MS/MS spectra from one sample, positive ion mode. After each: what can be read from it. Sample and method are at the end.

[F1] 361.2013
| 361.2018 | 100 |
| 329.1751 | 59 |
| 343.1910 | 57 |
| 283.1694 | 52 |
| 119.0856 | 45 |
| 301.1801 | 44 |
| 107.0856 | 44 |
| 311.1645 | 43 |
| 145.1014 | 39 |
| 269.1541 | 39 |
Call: The ion is C21H29O5+. Estimated probability 1.00. tR 572 s.
Peaks:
- 107.0856 C8H11+
- 119.0856 C9H11+
- 145.1014 C11H13+
- 269.1541 C18H21O2+ loss of C3H8O3
- 283.1694 C19H23O2+ loss of C2H6O3
- 301.1801 C19H25O3+ loss of C2H4O2
- 311.1645 C20H23O3+ loss of CH6O2
- 329.1751 C20H25O4+ loss of CH4O
- 343.1910 C21H27O4+ loss of H2O
- 361.2018 C21H29O5+ (precursor)

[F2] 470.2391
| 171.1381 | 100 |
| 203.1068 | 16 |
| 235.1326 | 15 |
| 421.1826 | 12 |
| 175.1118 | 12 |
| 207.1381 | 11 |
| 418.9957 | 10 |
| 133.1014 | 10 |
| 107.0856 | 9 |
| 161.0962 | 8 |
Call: Likely formula C23H32O9 ([M+NH4]+, ion C23H36NO9+). Estimated probability 0.96. tR 560 s.
Peaks:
- 107.0856 C8H11+
- 133.1014 C10H13+
- 161.0962 C11H13O+
- 171.1381 C10H19O2+
- 175.1118 C12H15O+
- 203.1068 C13H15O2+
- 207.1381 C13H19O2+
- 235.1326 C14H19O3+

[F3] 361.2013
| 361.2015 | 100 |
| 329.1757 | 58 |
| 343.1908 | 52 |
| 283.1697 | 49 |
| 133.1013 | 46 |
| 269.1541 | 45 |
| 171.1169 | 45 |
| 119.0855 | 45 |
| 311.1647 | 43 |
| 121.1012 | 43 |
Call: The ion is C21H29O5+. Estimated probability 1.00. tR 566 s.
Peaks:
- 119.0855 C9H11+
- 121.1012 C9H13+
- 133.1013 C10H13+
- 171.1169 C13H15+
- 269.1541 C18H21O2+ loss of C3H8O3
- 283.1697 C19H23O2+ loss of C2H6O3
- 311.1647 C20H23O3+ loss of CH6O2
- 329.1757 C20H25O4+ loss of CH4O
- 343.1908 C21H27O4+ loss of H2O
- 361.2015 C21H29O5+ (precursor)

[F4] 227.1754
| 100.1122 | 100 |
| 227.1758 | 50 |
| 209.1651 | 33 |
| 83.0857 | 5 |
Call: The ion is C12H23N2O2+. Estimated probability 1.00. tR 606 s.
Peaks:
- 83.0857 C6H11+
- 100.1122 C6H14N+
- 209.1651 C12H21N2O+ loss of H2O
- 227.1758 C12H23N2O2+ (precursor)

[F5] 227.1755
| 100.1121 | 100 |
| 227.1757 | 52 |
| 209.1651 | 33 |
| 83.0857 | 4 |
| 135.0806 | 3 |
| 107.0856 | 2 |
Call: The ion is C12H23N2O2+. Estimated probability 1.00. tR 563 s.
Peaks:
- 100.1121 C6H14N+
- 209.1651 C12H21N2O+ loss of H2O
- 227.1757 C12H23N2O2+ (precursor)

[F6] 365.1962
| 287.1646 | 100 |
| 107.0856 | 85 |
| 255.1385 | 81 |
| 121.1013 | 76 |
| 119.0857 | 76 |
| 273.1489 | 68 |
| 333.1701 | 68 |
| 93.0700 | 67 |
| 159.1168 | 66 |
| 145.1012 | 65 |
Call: The ion is C20H29O6+. Estimated probability 1.00. tR 566 s.
Peaks:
- 93.0700 C7H9+
- 107.0856 C8H11+
- 119.0857 C9H11+
- 121.1013 C9H13+
- 145.1012 C11H13+
- 159.1168 C12H15+
- 255.1385 C17H19O2+
- 273.1489 C17H21O3+ loss of C3H8O3
- 287.1646 C18H23O3+ loss of C2H6O3
- 333.1701 C19H25O5+ loss of CH4O

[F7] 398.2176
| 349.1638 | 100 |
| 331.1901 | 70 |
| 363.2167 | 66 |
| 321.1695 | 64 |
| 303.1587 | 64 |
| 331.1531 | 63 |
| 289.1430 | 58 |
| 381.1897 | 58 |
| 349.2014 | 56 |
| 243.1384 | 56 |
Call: Likely formula C20H28O7 ([M+NH4]+, ion C20H32NO7+). Estimated probability 0.99. tR 558 s.
Peaks:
- 289.1430 C17H21O4+
- 303.1587 C18H23O4+ loss of C2H9NO3
- 321.1695 C18H25O5+ loss of C2H7NO2
- 349.1638 C19H25O6+ loss of CH7NO

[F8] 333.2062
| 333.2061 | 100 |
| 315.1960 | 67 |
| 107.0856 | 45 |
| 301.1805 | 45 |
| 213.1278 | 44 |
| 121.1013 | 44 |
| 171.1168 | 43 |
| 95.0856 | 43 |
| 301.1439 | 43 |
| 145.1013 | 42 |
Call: The ion is C20H29O4+. Estimated probability 0.99. tR 595 s.
Peaks:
- 95.0856 C7H11+
- 107.0856 C8H11+
- 121.1013 C9H13+
- 145.1013 C11H13+
- 171.1168 C13H15+
- 213.1278 C15H17O+
- 301.1805 C19H25O3+ loss of CH4O
- 315.1960 C20H27O3+ loss of H2O
- 333.2061 C20H29O4+ (precursor)

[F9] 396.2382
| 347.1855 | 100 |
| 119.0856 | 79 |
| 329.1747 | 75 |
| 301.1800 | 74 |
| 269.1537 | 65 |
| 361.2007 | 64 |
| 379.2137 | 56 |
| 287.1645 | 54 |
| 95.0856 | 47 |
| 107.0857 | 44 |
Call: Likely formula C21H30O6 ([M+NH4]+, ion C21H34NO6+). Estimated probability 0.98. tR 595 s.
Peaks:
- 95.0856 C7H11+
- 107.0857 C8H11+
- 119.0856 C9H11+
- 269.1537 C18H21O2+
- 287.1645 C18H23O3+
- 301.1800 C19H25O3+ loss of C2H9NO3
- 329.1747 C20H25O4+ loss of CH9NO2
- 347.1855 C20H27O5+ loss of CH7NO
- 361.2007 C21H29O5+ loss of H2O + NH3

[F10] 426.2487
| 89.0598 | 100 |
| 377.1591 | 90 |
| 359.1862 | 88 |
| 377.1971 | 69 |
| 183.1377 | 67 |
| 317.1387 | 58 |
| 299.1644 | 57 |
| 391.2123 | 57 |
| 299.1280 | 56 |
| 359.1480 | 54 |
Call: Likely formula C22H32O7 ([M+NH4]+, ion C22H36NO7+). Estimated probability 0.93. tR 553 s.
Peaks:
- 89.0598 C4H9O2+
- 183.1377 C11H19O2+
- 299.1644 C19H23O3+
- 359.1862 C21H27O5+ loss of CH9NO2
- 377.1971 C21H29O6+ loss of CH7NO
- 391.2123 C22H31O6+ loss of H2O + NH3

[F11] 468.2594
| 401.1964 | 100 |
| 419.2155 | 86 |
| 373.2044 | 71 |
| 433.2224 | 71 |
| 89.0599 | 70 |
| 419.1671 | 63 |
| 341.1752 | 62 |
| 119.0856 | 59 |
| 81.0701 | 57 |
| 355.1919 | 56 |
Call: Likely formula C24H34O8 ([M+NH4]+, ion C24H38NO8+). Estimated probability 0.96. tR 559 s.
Peaks:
- 81.0701 C6H9+
- 89.0599 C4H9O2+
- 119.0856 C9H11+
- 341.1752 C21H25O4+
- 355.1919 C22H27O4+
- 401.1964 C23H29O6+ loss of CH9NO2
- 433.2224 C24H33O7+ loss of H2O + NH3

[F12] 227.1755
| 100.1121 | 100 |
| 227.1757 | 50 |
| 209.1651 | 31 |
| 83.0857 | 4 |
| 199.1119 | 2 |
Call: The ion is C12H23N2O2+. Estimated probability 1.00. tR 582 s.
Peaks:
- 83.0857 C6H11+
- 100.1121 C6H14N+
- 209.1651 C12H21N2O+ loss of H2O
- 227.1757 C12H23N2O2+ (precursor)

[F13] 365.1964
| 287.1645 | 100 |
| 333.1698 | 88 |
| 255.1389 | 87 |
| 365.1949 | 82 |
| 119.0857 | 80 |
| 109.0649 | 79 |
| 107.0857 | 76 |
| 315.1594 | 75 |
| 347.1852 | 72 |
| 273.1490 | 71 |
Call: The ion is C20H29O6+. Estimated probability 0.99. tR 560 s.
Peaks:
- 107.0857 C8H11+
- 109.0649 C7H9O+
- 119.0857 C9H11+
- 255.1389 C17H19O2+
- 273.1490 C17H21O3+ loss of C3H8O3
- 287.1645 C18H23O3+ loss of C2H6O3
- 315.1594 C19H23O4+ loss of CH6O2
- 333.1698 C19H25O5+ loss of CH4O
- 347.1852 C20H27O5+ loss of H2O
- 365.1949 C20H29O6+ (precursor)

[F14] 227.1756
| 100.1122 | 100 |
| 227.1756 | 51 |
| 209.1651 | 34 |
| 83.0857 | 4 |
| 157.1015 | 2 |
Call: The ion is C12H23N2O2+. Estimated probability 1.00. tR 612 s.
Peaks:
- 100.1122 C6H14N+
- 209.1651 C12H21N2O+ loss of H2O
- 227.1756 C12H23N2O2+ (precursor)

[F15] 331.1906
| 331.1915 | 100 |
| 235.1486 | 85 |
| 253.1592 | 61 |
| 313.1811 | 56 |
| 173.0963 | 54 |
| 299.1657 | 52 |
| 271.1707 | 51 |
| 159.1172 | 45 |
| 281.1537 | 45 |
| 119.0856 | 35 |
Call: The ion is C20H27O4+. Estimated probability 1.00. tR 599 s.
Peaks:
- 119.0856 C9H11+
- 159.1172 C12H15+
- 173.0963 C12H13O+
- 235.1486 C18H19+ loss of C2H8O4
- 253.1592 C18H21O+ loss of C2H6O3
- 281.1537 C19H21O2+ loss of CH6O2
- 313.1811 C20H25O3+ loss of H2O
- 331.1915 C20H27O4+ (precursor)

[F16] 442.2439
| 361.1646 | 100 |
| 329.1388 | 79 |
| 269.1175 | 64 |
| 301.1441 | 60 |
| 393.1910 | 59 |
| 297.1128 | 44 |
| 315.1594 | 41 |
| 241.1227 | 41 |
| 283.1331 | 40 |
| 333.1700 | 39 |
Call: Likely formula C22H32O8 ([M+NH4]+, ion C22H36NO8+). Estimated probability 0.98. tR 582 s.
Peaks:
- 241.1227 C16H17O2+
- 315.1594 C19H23O4+
- 329.1388 C19H21O5+
- 333.1700 C19H25O5+
- 361.1646 C20H25O6+ loss of C2H11NO2
- 393.1910 C21H29O7+ loss of CH7NO

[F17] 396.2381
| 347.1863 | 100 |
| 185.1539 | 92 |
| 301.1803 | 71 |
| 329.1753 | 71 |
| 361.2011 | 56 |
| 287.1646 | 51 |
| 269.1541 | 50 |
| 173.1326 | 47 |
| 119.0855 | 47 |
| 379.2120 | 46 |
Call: Likely formula C21H30O6 ([M+NH4]+, ion C21H34NO6+). Estimated probability 0.97. tR 588 s.
Peaks:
- 119.0855 C9H11+
- 173.1326 C13H17+
- 185.1539 C11H21O2+
- 269.1541 C18H21O2+
- 287.1646 C18H23O3+
- 301.1803 C19H25O3+ loss of C2H9NO3
- 329.1753 C20H25O4+ loss of CH9NO2
- 347.1863 C20H27O5+ loss of CH7NO
- 361.2011 C21H29O5+ loss of H2O + NH3
- 379.2120 C21H31O6+ loss of NH3

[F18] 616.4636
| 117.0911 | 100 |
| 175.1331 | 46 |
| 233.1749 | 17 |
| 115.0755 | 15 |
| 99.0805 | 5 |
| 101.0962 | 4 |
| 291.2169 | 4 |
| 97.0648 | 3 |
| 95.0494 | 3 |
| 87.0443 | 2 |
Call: PPG (10), CC(O)COC(C)COC(C)COC(C)COC(C)COC(C)COC(C)COC(C)COC(C)COC(C)CO or a close isomer (C30H62O11, [M+NH4]+). Class: Organooxygen compounds. Estimated probability 0.93. tR 553 s.
Candidates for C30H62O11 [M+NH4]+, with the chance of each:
- 47% PPG (10), CC(O)COC(C)COC(C)COC(C)COC(C)COC(C)COC(C)COC(C)COC(C)COC(C)CO
- 10% CC(O)COC(C)COC(C)COC(C)COC(C)COCC(C)OCC(C)OCC(C)OCC(C)OCC(C)O
- 43% something else
Peaks:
- 99.0805 C6H11O+
- 115.0755 C6H11O2+
- 117.0911 C6H13O2+
- 175.1331 C9H19O3+
- 233.1749 C12H25O4+

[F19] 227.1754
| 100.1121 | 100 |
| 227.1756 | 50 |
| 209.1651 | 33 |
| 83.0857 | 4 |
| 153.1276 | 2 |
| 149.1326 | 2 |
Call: The ion is C12H23N2O2+. Estimated probability 1.00. tR 575 s.
Peaks:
- 83.0857 C6H11+
- 100.1121 C6H14N+
- 209.1651 C12H21N2O+ loss of H2O
- 227.1756 C12H23N2O2+ (precursor)

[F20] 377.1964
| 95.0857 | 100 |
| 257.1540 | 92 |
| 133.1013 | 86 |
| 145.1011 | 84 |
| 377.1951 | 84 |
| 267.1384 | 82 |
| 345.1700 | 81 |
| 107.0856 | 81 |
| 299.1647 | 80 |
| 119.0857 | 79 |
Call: The ion is C21H29O6+. Estimated probability 0.99. tR 598 s.
Peaks:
- 95.0857 C7H11+
- 107.0856 C8H11+
- 119.0857 C9H11+
- 133.1013 C10H13+
- 145.1011 C11H13+
- 257.1540 C17H21O2+
- 267.1384 C18H19O2+
- 299.1647 C19H23O3+ loss of C2H6O3
- 345.1700 C20H25O5+ loss of CH4O
- 377.1951 C21H29O6+ (precursor)

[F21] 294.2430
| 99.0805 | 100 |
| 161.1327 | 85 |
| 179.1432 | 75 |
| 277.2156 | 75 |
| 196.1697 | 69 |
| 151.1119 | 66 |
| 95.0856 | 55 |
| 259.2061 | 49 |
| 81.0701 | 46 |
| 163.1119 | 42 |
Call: The ion is C18H32NO2+. Estimated probability 0.99. tR 603 s.
Peaks:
- 81.0701 C6H9+
- 95.0856 C7H11+
- 99.0805 C6H11O+
- 151.1119 C10H15O+
- 161.1327 C12H17+
- 163.1119 C11H15O+
- 179.1432 C12H19O+
- 196.1697 C12H22NO+ loss of C6H10O
- 259.2061 C18H27O+ loss of H2O + NH3
- 277.2156 C18H29O2+ loss of NH3

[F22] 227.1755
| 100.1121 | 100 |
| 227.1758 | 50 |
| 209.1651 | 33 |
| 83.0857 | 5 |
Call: The ion is C12H23N2O2+. Estimated probability 1.00. tR 594 s.
Peaks:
- 83.0857 C6H11+
- 100.1121 C6H14N+
- 209.1651 C12H21N2O+ loss of H2O
- 227.1758 C12H23N2O2+ (precursor)

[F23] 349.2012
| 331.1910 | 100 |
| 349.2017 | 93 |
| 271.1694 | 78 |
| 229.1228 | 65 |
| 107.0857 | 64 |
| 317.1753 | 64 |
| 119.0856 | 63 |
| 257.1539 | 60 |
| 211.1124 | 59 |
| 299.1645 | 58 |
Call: The ion is C20H29O5+. Estimated probability 1.00. tR 563 s.
Peaks:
- 107.0857 C8H11+
- 119.0856 C9H11+
- 229.1228 C15H17O2+
- 257.1539 C17H21O2+ loss of C3H8O3
- 271.1694 C18H23O2+ loss of C2H6O3
- 299.1645 C19H23O3+ loss of CH6O2
- 317.1753 C19H25O4+ loss of CH4O
- 331.1910 C20H27O4+ loss of H2O
- 349.2017 C20H29O5+ (precursor)

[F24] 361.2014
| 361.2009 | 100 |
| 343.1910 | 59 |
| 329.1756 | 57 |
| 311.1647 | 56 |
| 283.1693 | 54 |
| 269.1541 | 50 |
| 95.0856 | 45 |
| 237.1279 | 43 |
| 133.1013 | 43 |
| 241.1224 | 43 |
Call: The ion is C21H29O5+. Estimated probability 1.00. tR 558 s.
Peaks:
- 95.0856 C7H11+
- 133.1013 C10H13+
- 241.1224 C16H17O2+
- 269.1541 C18H21O2+ loss of C3H8O3
- 283.1693 C19H23O2+ loss of C2H6O3
- 311.1647 C20H23O3+ loss of CH6O2
- 329.1756 C20H25O4+ loss of CH4O
- 343.1910 C21H27O4+ loss of H2O
- 361.2009 C21H29O5+ (precursor)

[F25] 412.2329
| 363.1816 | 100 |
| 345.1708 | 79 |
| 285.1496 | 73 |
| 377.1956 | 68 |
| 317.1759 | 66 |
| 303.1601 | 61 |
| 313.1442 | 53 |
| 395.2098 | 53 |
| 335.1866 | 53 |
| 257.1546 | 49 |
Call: Likely formula C21H30O7 ([M+NH4]+, ion C21H34NO7+). Estimated probability 0.94. tR 576 s.
Peaks:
- 285.1496 C18H21O3+
- 303.1601 C18H23O4+
- 313.1442 C19H21O4+ loss of C2H13NO3
- 317.1759 C19H25O4+ loss of C2H9NO3
- 335.1866 C19H27O5+ loss of C2H7NO2
- 345.1708 C20H25O5+ loss of CH9NO2
- 363.1816 C20H27O6+ loss of CH7NO
- 377.1956 C21H29O6+ loss of H2O + NH3

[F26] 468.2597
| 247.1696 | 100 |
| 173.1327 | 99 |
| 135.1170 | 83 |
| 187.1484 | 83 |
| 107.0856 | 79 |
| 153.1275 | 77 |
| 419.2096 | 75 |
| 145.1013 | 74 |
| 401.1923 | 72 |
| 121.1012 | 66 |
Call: Likely formula C24H34O8 ([M+NH4]+, ion C24H38NO8+). Estimated probability 0.99. tR 590 s.
Candidates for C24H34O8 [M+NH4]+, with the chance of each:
- 10% Nigakilactone E, COC1=CC(C)C2CC3OC(=O)CC4C(C)(O)C(OC)C(OC(C)=O)C(C2(C)C1=O)C34C
- 5% COC(=O)C12CCCC3(C(OC)OC1OC)C1CC4(OC)OC(=O)C=C4C(C)C1CCC23 (in silico)
- 85% something else
Peaks:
- 107.0856 C8H11+
- 121.1012 C9H13+
- 135.1170 C10H15+
- 145.1013 C11H13+
- 153.1275 C10H17O+
- 173.1327 C13H17+
- 187.1484 C14H19+
- 247.1696 C16H23O2+

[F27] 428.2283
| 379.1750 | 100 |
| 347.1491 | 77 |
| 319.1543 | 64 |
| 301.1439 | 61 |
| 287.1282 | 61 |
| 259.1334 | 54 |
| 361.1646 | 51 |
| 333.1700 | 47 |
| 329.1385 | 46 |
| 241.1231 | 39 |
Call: Likely formula C21H30O8 ([M+NH4]+, ion C21H34NO8+). Estimated probability 0.96. tR 570 s.
Peaks:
- 301.1439 C18H21O4+
- 319.1543 C18H23O5+
- 329.1385 C19H21O5+ loss of C2H13NO3
- 333.1700 C19H25O5+ loss of C2H9NO3
- 347.1491 C19H23O6+ loss of C2H11NO2
- 361.1646 C20H25O6+ loss of CH9NO2
- 379.1750 C20H27O7+ loss of CH7NO

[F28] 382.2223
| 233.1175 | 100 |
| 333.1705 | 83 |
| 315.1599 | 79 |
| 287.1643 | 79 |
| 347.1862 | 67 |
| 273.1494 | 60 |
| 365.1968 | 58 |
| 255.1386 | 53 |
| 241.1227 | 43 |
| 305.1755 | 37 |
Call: Likely formula C20H28O6 ([M+NH4]+, ion C20H32NO6+). Estimated probability 0.97. tR 561 s.
Peaks:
- 233.1175 C14H17O3+
- 255.1386 C17H19O2+
- 273.1494 C17H21O3+
- 287.1643 C18H23O3+ loss of C2H9NO3
- 305.1755 C18H25O4+ loss of C2H7NO2
- 315.1599 C19H23O4+ loss of CH9NO2
- 333.1705 C19H25O5+ loss of CH7NO
- 347.1862 C20H27O5+ loss of H2O + NH3
- 365.1968 C20H29O6+ loss of NH3

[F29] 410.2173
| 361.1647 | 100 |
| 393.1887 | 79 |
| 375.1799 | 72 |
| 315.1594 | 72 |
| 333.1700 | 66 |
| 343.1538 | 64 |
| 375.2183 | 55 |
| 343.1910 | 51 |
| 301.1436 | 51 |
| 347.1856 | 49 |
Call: Likely formula C21H28O7 ([M+NH4]+, ion C21H32NO7+). Estimated probability 0.94. tR 554 s.
Peaks:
- 301.1436 C18H21O4+
- 315.1594 C19H23O4+ loss of C2H9NO3
- 333.1700 C19H25O5+ loss of C2H7NO2
- 343.1538 C20H23O5+ loss of CH9NO2
- 347.1856 C20H27O5+ loss of CH5NO2
- 361.1647 C20H25O6+ loss of CH7NO
- 375.1799 C21H27O6+ loss of H2O + NH3

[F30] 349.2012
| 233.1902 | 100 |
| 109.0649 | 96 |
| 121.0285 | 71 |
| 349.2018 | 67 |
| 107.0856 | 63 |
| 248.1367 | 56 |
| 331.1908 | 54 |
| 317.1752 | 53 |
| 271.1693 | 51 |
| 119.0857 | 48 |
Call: The ion is C20H29O5+. Estimated probability 1.00. tR 573 s.
Peaks:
- 107.0856 C8H11+
- 109.0649 C7H9O+
- 119.0857 C9H11+
- 121.0285 C7H5O2+
- 233.1902 C16H25O+
- 271.1693 C18H23O2+ loss of C2H6O3
- 317.1752 C19H25O4+ loss of CH4O
- 331.1908 C20H27O4+ loss of H2O
- 349.2018 C20H29O5+ (precursor)

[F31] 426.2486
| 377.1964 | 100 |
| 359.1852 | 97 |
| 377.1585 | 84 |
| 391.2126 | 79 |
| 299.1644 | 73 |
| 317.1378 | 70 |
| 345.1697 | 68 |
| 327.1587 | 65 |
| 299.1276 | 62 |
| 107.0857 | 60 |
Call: Likely formula C22H32O7 ([M+NH4]+, ion C22H36NO7+). Estimated probability 0.91. tR 572 s.
Peaks:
- 107.0857 C8H11+
- 299.1644 C19H23O3+
- 327.1587 C20H23O4+ loss of C2H13NO3
- 345.1697 C20H25O5+ loss of C2H11NO2
- 359.1852 C21H27O5+ loss of CH9NO2
- 377.1964 C21H29O6+ loss of CH7NO
- 391.2126 C22H31O6+ loss of H2O + NH3

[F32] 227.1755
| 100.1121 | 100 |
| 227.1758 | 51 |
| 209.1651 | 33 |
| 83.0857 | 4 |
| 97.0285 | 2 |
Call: The ion is C12H23N2O2+. Estimated probability 1.00. tR 600 s.
Peaks:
- 83.0857 C6H11+
- 100.1121 C6H14N+
- 209.1651 C12H21N2O+ loss of H2O
- 227.1758 C12H23N2O2+ (precursor)

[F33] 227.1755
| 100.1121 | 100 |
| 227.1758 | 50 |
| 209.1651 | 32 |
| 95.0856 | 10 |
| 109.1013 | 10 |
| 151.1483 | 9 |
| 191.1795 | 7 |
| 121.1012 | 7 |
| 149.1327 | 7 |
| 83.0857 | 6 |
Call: The ion is C12H23N2O2+. Estimated probability 0.97. tR 588 s.
Peaks:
- 83.0857 C6H11+
- 95.0856 C7H11+
- 100.1121 C6H14N+
- 109.1013 C8H13+
- 121.1012 C9H13+
- 149.1327 C11H17+ loss of CH6N2O2
- 151.1483 C11H19+ loss of CH4N2O2
- 209.1651 C12H21N2O+ loss of H2O
- 227.1758 C12H23N2O2+ (precursor)

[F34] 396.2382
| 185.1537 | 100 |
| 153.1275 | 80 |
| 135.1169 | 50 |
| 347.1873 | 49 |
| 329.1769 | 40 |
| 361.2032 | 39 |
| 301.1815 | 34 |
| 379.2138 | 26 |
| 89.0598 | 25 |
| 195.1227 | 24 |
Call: Likely formula C21H30O6 ([M+NH4]+, ion C21H34NO6+). Estimated probability 0.98. tR 571 s.
Peaks:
- 135.1169 C10H15+
- 153.1275 C10H17O+
- 185.1537 C11H21O2+
- 195.1227 C8H19O5+

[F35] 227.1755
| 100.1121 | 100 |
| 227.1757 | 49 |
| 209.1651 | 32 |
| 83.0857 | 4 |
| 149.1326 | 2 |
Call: The ion is C12H23N2O2+. Estimated probability 1.00. tR 568 s.
Peaks:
- 83.0857 C6H11+
- 100.1121 C6H14N+
- 209.1651 C12H21N2O+ loss of H2O
- 227.1757 C12H23N2O2+ (precursor)

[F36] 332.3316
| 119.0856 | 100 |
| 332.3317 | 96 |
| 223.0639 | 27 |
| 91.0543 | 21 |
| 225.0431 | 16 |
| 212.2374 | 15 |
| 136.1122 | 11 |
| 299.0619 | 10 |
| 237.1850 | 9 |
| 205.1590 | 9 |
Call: The ion is C23H42N+. Estimated probability 0.91. tR 604 s.
Peaks:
- 91.0543 C7H7+
- 119.0856 C9H11+
- 136.1122 C9H14N+
- 212.2374 C14H30N+
- 332.3317 C23H42N+ (precursor)

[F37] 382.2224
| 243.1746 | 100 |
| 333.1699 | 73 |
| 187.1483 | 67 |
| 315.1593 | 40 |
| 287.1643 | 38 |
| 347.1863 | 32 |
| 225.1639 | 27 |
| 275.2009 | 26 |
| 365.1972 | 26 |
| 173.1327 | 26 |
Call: Likely formula C20H28O6 ([M+NH4]+, ion C20H32NO6+). Estimated probability 0.99. tR 555 s.
Peaks:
- 173.1327 C13H17+
- 187.1483 C14H19+
- 225.1639 C17H21+
- 243.1746 C17H23O+
- 275.2009 C18H27O2+
- 287.1643 C18H23O3+ loss of C2H9NO3
- 315.1593 C19H23O4+ loss of CH9NO2
- 333.1699 C19H25O5+ loss of CH7NO
- 347.1863 C20H27O5+ loss of H2O + NH3
- 365.1972 C20H29O6+ loss of NH3

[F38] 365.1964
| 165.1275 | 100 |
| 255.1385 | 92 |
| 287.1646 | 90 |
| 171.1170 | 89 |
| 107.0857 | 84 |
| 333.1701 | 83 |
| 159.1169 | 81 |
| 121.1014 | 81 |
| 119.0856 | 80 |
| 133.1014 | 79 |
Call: Likely formula C20H28O6 ([M+H]+, ion C20H29O6+). Estimated probability 0.82. tR 572 s.
Peaks:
- 107.0857 C8H11+
- 119.0856 C9H11+
- 121.1014 C9H13+
- 133.1014 C10H13+
- 159.1169 C12H15+
- 165.1275 C11H17O+
- 171.1170 C13H15+
- 255.1385 C17H19O2+
- 287.1646 C18H23O3+ loss of C2H6O3
- 333.1701 C19H25O5+ loss of CH4O

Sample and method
Source given for the study: environmental samples
Mass spectrometer: Q Exactive
Study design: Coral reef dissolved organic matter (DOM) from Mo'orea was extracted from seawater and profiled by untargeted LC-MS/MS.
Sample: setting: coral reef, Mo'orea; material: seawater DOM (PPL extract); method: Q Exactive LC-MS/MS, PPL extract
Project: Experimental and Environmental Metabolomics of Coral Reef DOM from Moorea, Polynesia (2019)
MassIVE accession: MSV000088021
